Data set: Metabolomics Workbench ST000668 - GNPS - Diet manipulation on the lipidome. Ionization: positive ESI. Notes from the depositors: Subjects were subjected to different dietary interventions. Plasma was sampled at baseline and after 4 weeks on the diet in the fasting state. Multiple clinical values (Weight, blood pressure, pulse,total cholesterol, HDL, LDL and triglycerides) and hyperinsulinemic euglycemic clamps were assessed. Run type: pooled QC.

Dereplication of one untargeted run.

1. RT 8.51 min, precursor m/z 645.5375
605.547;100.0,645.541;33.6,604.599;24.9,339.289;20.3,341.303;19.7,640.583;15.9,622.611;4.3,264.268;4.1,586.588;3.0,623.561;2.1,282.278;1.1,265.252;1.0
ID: Likely formula C39H74O5 ([M+Na]+, ion C39H74NaO5+). Likely class: Glycerolipids.
Peaks:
- 341.303 C21H41O3+
- 645.541 precursor

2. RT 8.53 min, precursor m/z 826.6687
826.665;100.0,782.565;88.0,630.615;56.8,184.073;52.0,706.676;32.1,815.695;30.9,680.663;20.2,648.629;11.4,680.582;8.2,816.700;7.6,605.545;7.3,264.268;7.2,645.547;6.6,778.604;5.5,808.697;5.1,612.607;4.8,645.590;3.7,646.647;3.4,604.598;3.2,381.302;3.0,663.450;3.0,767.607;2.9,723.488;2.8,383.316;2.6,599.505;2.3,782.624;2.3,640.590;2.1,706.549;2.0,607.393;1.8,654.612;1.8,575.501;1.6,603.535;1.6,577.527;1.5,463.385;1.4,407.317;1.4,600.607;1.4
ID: [M+H]+ of PC O-40:3, C48H92NO7P (rule-based lipid annotation).
Peaks:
- 184.073 C5H15NO4P+
- 264.268 C18H34N+
- 612.607 C42H78NO+
- 630.615 C42H80NO2+ (loss of C6H13O5P)
- 648.629 C42H82NO3+ (loss of C6H11O4P)
- 826.665 precursor

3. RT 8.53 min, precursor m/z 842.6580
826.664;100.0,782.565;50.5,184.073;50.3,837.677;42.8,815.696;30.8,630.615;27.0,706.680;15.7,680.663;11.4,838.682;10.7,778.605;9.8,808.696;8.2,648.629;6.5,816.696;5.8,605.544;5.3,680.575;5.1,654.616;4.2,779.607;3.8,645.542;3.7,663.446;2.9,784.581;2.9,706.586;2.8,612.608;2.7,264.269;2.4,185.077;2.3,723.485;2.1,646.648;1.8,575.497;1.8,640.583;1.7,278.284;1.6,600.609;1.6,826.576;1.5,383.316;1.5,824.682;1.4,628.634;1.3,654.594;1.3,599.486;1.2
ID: Level 3: PC 40:2 | C48H92NO8P | [M+H]+.
Peaks:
- 184.073 C5H15NO4P+
- 630.615 C42H80NO2+
- 648.629 C42H82NO3+ (loss of C6H11O5P)
- 654.616 C44H80NO2+ (loss of C4H13O6P)
- 680.575 C41H79NO4P+ (loss of C7H14O4)
- 778.605 C46H85NO6P+ (loss of C2H8O2)

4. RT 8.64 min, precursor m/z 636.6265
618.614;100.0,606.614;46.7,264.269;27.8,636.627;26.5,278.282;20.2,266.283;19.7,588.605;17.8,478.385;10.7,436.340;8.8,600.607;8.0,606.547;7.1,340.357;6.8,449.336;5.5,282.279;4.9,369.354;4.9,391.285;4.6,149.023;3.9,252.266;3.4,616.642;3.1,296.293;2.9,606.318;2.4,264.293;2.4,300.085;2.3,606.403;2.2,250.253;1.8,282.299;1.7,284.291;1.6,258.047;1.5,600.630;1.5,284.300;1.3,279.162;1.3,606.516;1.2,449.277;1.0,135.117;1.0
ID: Composition C41H82NO3+; not identified further. Likely class: Sphingolipids.
Peaks:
- 264.269 C18H34N+
- 266.283 C18H36N+
- 282.279 C18H36NO+
- 340.357 C22H46NO+
- 588.605 C40H78NO+ (loss of CH4O2)
- 600.607 C41H78NO+ (loss of 2 H2O)
- 606.614 C40H80NO2+ (loss of CH2O)
- 618.614 C41H80NO2+ (loss of H2O)
- 636.627 precursor

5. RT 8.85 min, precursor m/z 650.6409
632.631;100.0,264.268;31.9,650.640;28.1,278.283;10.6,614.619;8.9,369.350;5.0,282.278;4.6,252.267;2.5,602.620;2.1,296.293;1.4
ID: ceramide; Cer 42:1;O2; C42H83NO3; [M+H]+.
Peaks:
- 264.268 C18H34N+
- 278.283 C19H36N+
- 282.278 C18H36NO+
- 614.619 C42H80NO+ (loss of 2 H2O)
- 632.631 C42H82NO2+ (loss of H2O)
- 650.640 precursor

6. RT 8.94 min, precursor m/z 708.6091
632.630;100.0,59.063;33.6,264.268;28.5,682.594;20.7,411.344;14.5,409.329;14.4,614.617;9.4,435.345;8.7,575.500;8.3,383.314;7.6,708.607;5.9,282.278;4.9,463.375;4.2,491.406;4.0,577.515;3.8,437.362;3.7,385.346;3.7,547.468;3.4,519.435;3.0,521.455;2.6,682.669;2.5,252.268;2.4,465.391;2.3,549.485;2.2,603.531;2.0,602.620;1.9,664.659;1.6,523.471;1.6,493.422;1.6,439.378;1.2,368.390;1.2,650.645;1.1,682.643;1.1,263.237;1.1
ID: Composition C43H82NO6+; not identified further. Likely class: Glycerolipids.
Peaks:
- 264.268 C18H34N+
- 282.278 C18H36NO+
- 383.314 C23H43O4+
- 409.329 C25H45O4+
- 411.344 C25H47O4+
- 435.345 C27H47O4+
- 463.375 C29H51O4+
- 575.500 C37H67O4+ (loss of C6H15NO2)
- 682.594 C41H80NO6+ (loss of C2H2)
- 708.607 precursor

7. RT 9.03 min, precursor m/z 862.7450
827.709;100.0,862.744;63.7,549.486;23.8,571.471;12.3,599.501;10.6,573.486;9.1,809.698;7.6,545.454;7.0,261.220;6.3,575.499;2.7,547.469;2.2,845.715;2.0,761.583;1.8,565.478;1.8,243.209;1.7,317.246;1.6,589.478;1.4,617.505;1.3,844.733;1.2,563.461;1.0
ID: Likely formula C53H96O7 ([M+NH4]+, ion C53H100NO7+).
Peaks:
- 261.220 C18H29O+
- 545.454 C35H61O4+
- 549.486 C35H65O4+
- 573.486 C37H65O4+
- 809.698 C53H93O5+ (loss of 2 H2O + NH3)
- 827.709 C53H95O6+ (loss of H2O + NH3)
- 862.744 precursor

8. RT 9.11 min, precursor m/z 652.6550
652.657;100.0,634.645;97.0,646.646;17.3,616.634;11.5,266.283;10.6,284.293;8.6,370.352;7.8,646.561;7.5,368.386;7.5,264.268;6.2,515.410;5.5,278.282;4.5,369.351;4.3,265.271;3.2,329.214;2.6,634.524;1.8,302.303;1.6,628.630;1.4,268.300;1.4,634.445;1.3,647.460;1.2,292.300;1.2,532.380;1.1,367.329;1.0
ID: Composition C42H86NO3+; not identified further. Likely class: Sphingolipids.
Peaks:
- 264.268 C18H34N+
- 266.283 C18H36N+
- 278.282 C19H36N+
- 284.293 C18H38NO+
- 368.386 C24H50NO+
- 616.634 C42H82NO+ (loss of 2 H2O)
- 634.645 C42H84NO2+ (loss of H2O)
- 652.657 precursor

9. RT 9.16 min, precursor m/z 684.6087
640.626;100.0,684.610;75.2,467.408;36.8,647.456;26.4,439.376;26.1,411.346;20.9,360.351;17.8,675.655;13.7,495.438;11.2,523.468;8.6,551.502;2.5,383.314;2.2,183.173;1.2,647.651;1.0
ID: Composition C41H82NO6+; not identified further. Likely class: Glycerolipids.
Peaks:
- 411.346 C25H47O4+
- 439.376 C27H51O4+
- 467.408 C29H55O4+
- 495.438 C31H59O4+ (loss of C10H23NO2)
- 523.468 C33H63O4+ (loss of C8H19NO2)
- 640.626 C40H82NO4+ (loss of CO2)
- 684.610 precursor

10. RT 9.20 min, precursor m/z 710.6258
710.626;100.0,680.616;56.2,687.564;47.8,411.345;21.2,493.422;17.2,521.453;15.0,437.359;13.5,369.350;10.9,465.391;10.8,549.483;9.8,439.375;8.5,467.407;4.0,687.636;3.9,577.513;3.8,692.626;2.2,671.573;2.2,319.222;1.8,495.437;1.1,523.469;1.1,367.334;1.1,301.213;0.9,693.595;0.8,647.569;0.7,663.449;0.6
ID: Composition C43H84NO6+; not identified further. Likely class: Glycerolipids.
Peaks:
- 369.350 C27H45+
- 411.345 C25H47O4+
- 437.359 C27H49O4+
- 439.375 C27H51O4+
- 465.391 C29H53O4+
- 467.407 C29H55O4+
- 493.422 C31H57O4+
- 521.453 C33H61O4+ (loss of C10H23NO2)
- 680.616 C42H82NO5+ (loss of CH2O)
- 710.626 precursor

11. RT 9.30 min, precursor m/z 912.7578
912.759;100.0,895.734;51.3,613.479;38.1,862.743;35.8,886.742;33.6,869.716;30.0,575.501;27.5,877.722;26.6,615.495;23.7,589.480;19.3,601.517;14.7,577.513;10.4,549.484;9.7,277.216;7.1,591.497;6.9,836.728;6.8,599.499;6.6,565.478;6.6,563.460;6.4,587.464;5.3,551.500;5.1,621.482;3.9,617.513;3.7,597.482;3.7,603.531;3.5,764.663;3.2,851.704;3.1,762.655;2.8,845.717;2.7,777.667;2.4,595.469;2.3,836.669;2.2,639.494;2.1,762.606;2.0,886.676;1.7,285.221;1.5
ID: Composition C57H102NO7+; not identified further. Likely class: Glycerolipids.
Peaks:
- 277.216 C18H29O2+
- 549.484 C35H65O4+
- 551.500 C35H67O4+
- 565.478 C35H65O5+
- 575.501 C37H67O4+
- 587.464 C37H63O5+
- 589.480 C37H65O5+
- 591.497 C37H67O5+
- 595.469 C39H63O4+
- 599.499 C39H67O4+
- 601.517 C39H69O4+
- 603.531 C39H71O4+
- 613.479 C39H65O5+
- 615.495 C39H67O5+
- 617.513 C39H69O5+
- 639.494 C41H67O5+
- 836.728 C51H98NO7+ (loss of C6H4)
- 845.717 C53H97O7+ (loss of C4H5N)
- 862.743 C53H100NO7+ (loss of C4H2)
- 869.716 C55H97O7+ (loss of C2H5N)
- 877.722 C57H97O6+ (loss of H2O + NH3)
- 895.734 C57H99O7+ (loss of NH3)
- 912.759 precursor

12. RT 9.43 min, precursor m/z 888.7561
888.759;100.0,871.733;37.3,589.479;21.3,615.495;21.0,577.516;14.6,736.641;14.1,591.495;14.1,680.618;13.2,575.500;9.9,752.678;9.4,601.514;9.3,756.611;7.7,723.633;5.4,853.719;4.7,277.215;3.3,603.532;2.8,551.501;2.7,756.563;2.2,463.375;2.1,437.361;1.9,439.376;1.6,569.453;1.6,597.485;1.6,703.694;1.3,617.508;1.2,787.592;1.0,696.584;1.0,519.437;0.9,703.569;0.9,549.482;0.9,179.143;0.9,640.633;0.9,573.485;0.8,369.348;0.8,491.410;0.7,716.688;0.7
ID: Composition C55H102NO7+; not identified further. Likely class: Glycerolipids.
Peaks:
- 277.215 C18H29O2+
- 437.361 C27H49O4+
- 439.376 C27H51O4+
- 463.375 C29H51O4+
- 551.501 C35H67O4+
- 575.500 C37H67O4+
- 577.516 C37H69O4+
- 589.479 C37H65O5+
- 591.495 C37H67O5+
- 603.532 C39H71O4+
- 615.495 C39H67O5+
- 680.618 C42H82NO5+
- 736.641 C45H86NO6+ (loss of C10H16O)
- 752.678 C46H90NO6+ (loss of C9H12O)
- 871.733 C55H99O7+ (loss of NH3)
- 888.759 precursor

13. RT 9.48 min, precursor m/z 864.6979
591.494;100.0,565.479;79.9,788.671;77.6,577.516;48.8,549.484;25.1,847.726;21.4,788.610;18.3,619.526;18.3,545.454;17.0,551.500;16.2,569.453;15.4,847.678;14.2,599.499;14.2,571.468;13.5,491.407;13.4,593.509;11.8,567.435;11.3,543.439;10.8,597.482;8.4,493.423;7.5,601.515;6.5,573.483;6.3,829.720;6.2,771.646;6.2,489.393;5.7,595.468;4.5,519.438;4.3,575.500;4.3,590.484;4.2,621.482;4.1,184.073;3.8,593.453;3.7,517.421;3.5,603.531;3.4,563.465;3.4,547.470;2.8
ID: Composition C55H94NO6+; not identified further. Likely class: Glycerolipids.
Peaks:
- 489.393 C31H53O4+
- 491.407 C31H55O4+
- 493.423 C31H57O4+
- 519.438 C33H59O4+
- 543.439 C35H59O4+
- 545.454 C35H61O4+
- 549.484 C35H65O4+
- 551.500 C35H67O4+
- 565.479 C35H65O5+
- 569.453 C37H61O4+
- 571.468 C37H63O4+
- 573.483 C37H65O4+
- 575.500 C37H67O4+
- 577.516 C37H69O4+
- 591.494 C37H67O5+
- 593.509 C37H69O5+
- 595.468 C39H63O4+
- 599.499 C39H67O4+
- 601.515 C39H69O4+
- 619.526 C39H71O5+
- 771.646 C49H87O6+ (loss of C6H7N)
- 788.671 C49H90NO6+ (loss of C6H4)
- 847.678 C55H91O6+ (loss of NH3)

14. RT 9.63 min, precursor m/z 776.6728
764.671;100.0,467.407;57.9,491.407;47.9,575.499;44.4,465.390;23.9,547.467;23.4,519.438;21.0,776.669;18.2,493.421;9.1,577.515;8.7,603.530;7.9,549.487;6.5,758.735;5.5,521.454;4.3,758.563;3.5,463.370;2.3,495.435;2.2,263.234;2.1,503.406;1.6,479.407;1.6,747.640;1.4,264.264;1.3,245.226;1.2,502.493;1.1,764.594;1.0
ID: Composition C48H90NO6+; not identified further. Likely class: Glycerolipids.
Peaks:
- 467.407 C29H55O4+
- 491.407 C31H55O4+
- 519.438 C33H59O4+
- 521.454 C33H61O4+
- 549.487 C35H65O4+
- 575.499 C37H67O4+
- 577.515 C37H69O4+ (loss of C11H21NO2)
- 603.530 C39H71O4+ (loss of C9H19NO2)
- 776.669 precursor

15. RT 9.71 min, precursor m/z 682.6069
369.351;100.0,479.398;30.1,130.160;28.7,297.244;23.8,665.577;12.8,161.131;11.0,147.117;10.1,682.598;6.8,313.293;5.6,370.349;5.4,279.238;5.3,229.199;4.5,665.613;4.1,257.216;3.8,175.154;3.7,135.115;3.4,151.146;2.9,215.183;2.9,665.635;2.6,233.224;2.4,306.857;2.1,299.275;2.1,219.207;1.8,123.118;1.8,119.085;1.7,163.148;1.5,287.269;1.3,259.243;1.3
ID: Composition C45H80NO3+; not identified further. Likely class: Steroids and steroid derivatives.
Peaks:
- 147.117 C11H15+
- 161.131 C12H17+
- 297.244 C18H33O3+
- 369.351 C27H45+
- 370.349 C26H44N+

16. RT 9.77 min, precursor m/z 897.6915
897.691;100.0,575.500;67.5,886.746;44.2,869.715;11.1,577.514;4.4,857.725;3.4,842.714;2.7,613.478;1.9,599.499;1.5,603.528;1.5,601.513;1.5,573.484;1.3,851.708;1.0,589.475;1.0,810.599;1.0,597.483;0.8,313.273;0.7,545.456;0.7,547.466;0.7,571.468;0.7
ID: Best ion formula, uncertain: C57H94NaO6+.
Peaks:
- 577.514 C35H70NaO4+
- 897.691 precursor

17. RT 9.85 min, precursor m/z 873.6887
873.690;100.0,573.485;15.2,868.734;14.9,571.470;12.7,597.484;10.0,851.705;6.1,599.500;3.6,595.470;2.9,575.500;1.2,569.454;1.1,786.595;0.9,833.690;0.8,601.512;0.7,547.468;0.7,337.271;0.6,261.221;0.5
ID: Best ion formula, uncertain: C55H94NaO6+.
Peaks:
- 601.512 C37H70NaO4+
- 873.690 precursor

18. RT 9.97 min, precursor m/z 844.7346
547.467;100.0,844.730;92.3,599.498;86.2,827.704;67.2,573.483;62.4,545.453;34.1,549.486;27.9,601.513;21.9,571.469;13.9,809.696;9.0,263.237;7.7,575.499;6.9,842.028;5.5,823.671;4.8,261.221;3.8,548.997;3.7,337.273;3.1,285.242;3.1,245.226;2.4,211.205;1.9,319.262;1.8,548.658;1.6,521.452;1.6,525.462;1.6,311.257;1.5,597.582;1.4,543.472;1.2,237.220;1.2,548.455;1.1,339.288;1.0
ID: Level 4: C53H98NO6+.
Peaks:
- 263.237 C18H31O+
- 545.453 C35H61O4+
- 549.486 C35H65O4+
- 571.469 C37H63O4+
- 575.499 C37H67O4+
- 809.696 C53H93O5+ (loss of H2O + NH3)
- 844.730 precursor
